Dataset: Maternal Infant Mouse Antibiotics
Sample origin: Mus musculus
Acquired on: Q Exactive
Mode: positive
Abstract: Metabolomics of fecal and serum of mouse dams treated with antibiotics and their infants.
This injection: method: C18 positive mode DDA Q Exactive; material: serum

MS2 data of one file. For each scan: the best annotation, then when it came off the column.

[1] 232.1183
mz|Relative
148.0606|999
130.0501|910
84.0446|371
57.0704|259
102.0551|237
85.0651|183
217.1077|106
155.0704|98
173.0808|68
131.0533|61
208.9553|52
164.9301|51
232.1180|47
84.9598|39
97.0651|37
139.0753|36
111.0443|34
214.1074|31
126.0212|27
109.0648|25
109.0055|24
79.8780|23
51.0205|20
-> Likely formula C10H17NO5 ([M+H]+, ion C10H18NO5+). Class: Carboxylic acids and derivatives. Elutes at 1.7 min.
Peaks:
57.0704 C4H9+
84.0446 C4H6NO+
85.0651 C5H9O+
102.0551 C4H8NO2+
130.0501 C5H8NO3+
148.0606 C5H10NO4+
155.0704 C8H11O3+
173.0808 C8H13O4+
232.1180 C10H18NO5+ precursor
Ranked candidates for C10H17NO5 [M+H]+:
CC(C)CC(=O)NC(CCC(=O)O)C(=O)O 0.32
Glu-C5:0, CCCCC(=O)NC(CCC(=O)O)C(=O)O (in silico) 0.03
something else 0.65

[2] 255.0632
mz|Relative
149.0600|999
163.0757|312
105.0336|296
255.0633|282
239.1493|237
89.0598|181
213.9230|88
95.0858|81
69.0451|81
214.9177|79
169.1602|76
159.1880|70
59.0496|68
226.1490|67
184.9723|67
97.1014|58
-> Likely formula C10H16O5 ([M+K]+, ion C10H16KO5+). Another ion of the same compound would help confirm this. Elutes at 2.1 min.
Peaks:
59.0496 C3H7O+
89.0598 C4H9O2+
95.0858 C7H11+
97.1014 C7H13+
105.0336 C7H5O+
149.0600 C9H9O2+
163.0757 C10H11O2+
255.0633 C10H16KO5+ precursor

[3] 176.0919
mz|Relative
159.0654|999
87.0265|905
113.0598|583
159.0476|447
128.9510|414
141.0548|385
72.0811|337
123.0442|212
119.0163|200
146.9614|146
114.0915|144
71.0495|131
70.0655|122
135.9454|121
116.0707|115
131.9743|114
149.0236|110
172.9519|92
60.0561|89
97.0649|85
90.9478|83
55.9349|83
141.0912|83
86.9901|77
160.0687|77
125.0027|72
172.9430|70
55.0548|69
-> Ion formula C7H14NO4+; adduct and structure open. Elutes at 0.6 min.
Peaks:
55.0548 C4H7+
71.0495 C4H7O+
97.0649 C6H9O+
113.0598 C6H9O2+
123.0442 C7H7O2+
141.0548 C7H9O3+
159.0654 C7H11O4+

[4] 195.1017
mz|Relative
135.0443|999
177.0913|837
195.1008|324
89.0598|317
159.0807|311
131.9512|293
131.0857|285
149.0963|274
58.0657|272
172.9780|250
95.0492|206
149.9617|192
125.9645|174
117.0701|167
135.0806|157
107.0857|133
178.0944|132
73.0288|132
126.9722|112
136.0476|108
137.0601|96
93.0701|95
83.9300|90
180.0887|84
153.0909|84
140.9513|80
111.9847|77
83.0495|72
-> Ion formula C11H15O3+; adduct and structure open. Elutes at 2.0 min.
Peaks:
73.0288 C3H5O2+
83.0495 C5H7O+
93.0701 C7H9+
95.0492 C6H7O+
107.0857 C8H11+
117.0701 C9H9+
131.0857 C10H11+
135.0443 C8H7O2+
135.0806 C9H11O+
137.0601 C8H9O2+
149.0963 C10H13O+
153.0909 C9H13O2+
159.0807 C11H11O+
177.0913 C11H13O2+
195.1008 C11H15O3+ precursor
Ranked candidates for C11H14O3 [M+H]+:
Pestalafuranone J, CC=CC1=C(C=CCCO)COC1=O 0.04
Angupyrone D, CCC(O)C=Cc1ccc(C)c(=O)o1 0.04
O=C1CCC2=C1C1CCCOC1OC2 0.04
something else 0.88

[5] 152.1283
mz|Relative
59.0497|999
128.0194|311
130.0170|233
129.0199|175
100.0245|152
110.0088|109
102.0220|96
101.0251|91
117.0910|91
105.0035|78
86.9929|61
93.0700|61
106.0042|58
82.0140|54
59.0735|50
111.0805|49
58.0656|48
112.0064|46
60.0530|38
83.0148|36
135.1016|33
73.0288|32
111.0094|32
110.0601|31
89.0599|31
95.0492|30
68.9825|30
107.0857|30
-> Likely formula C6H14O3 ([M+NH4]+, ion C6H18NO3+). Elutes at 0.6 min.
Peaks:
59.0497 C3H7O+
117.0910 C6H13O2+
Ranked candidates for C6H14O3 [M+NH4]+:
2-(2-Ethoxyethoxy)ethanol, CCOCCOCCO 0.19
Diglyme, COCCOCCOC 0.05
something else 0.76

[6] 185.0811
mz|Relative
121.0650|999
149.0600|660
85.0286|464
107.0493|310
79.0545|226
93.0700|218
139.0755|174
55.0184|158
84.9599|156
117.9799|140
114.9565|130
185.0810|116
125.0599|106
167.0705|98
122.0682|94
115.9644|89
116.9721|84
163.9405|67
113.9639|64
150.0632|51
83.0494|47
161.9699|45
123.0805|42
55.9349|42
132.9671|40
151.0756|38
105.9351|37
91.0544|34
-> Ion formula C9H13O4+; adduct and structure open. Elutes at 1.0 min.
Peaks:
55.0184 C3H3O+
79.0545 C6H7+
83.0494 C5H7O+
85.0286 C4H5O2+
93.0700 C7H9+
107.0493 C7H7O+
121.0650 C8H9O+
123.0805 C8H11O+
125.0599 C7H9O2+
139.0755 C8H11O2+
149.0600 C9H9O2+
167.0705 C9H11O3+
185.0810 C9H13O4+ precursor

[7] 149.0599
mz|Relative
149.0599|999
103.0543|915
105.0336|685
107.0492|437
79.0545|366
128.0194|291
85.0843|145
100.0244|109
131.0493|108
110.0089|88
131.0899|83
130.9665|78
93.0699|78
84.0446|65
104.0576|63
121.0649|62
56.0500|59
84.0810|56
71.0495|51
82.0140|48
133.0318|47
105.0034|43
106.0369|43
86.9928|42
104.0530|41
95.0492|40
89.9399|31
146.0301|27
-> Likely formula C9H8O2 ([M+H]+, ion C9H9O2+). Elutes at 0.5 min.
Peaks:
79.0545 C6H7+
93.0699 C7H9+
95.0492 C6H7O+
103.0543 C8H7+
105.0336 C7H5O+
107.0492 C7H7O+
121.0649 C8H9O+
131.0493 C9H7O+
149.0599 C9H9O2+ precursor

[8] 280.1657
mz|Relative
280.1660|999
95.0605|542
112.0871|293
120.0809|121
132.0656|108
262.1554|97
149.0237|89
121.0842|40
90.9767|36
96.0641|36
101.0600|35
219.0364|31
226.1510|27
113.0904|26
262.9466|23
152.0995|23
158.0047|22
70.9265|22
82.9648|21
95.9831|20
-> Likely formula C14H21N3O3 ([M+H]+, ion C14H22N3O3+). Elutes at 0.8 min.
Peaks:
95.0605 C5H7N2+
101.0600 C5H9O2+
112.0871 C5H10N3+
120.0809 C8H10N+
132.0656 C5H10NO3+
149.0237 C8H5O3+
262.1554 C14H20N3O2+
280.1660 C14H22N3O3+ precursor
Ranked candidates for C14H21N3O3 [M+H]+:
O=C(O)CC1(CC(=O)NCCc2cnc[nH]2)CCCC1 0.15
something else 0.85

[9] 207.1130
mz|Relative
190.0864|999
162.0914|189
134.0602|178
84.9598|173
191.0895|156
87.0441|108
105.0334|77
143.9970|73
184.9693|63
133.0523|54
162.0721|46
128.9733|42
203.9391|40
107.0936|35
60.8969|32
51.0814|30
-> Ion formula C11H15N2O2+; adduct and structure open. Elutes at 0.7 min.
Peaks:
87.0441 C4H7O2+
105.0334 C7H5O+
134.0602 C8H8NO+
162.0914 C10H12NO+
190.0864 C11H12NO2+

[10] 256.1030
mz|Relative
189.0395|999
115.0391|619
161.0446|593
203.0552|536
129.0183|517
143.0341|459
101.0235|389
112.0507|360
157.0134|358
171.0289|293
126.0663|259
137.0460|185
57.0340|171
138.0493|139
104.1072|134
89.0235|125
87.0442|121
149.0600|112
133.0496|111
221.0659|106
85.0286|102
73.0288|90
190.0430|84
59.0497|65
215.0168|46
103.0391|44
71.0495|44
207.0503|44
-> Likely formula C8H14O8 ([M+NH4]+, ion C8H18NO8+). Elutes at 0.3 min.
Peaks:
57.0340 C3H5O+
59.0497 C3H7O+
71.0495 C4H7O+
73.0288 C3H5O2+
85.0286 C4H5O2+
87.0442 C4H7O2+
89.0235 C3H5O3+
101.0235 C4H5O3+
103.0391 C4H7O3+
115.0391 C5H7O3+
129.0183 C5H5O4+
133.0496 C5H9O4+
143.0341 C6H7O4+
157.0134 C6H5O5+
161.0446 C6H9O5+
171.0289 C7H7O5+
189.0395 C7H9O6+
203.0552 C8H11O6+
207.0503 C7H11O7+
221.0659 C8H13O7+
Ranked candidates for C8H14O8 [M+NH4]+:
mucic acid dimethyl ester, COC(=O)C(O)C(O)C(O)C(O)C(=O)OC 0.14
COC1(C(=O)O)OC(CO)C(O)C(O)C1O 0.03
something else 0.83
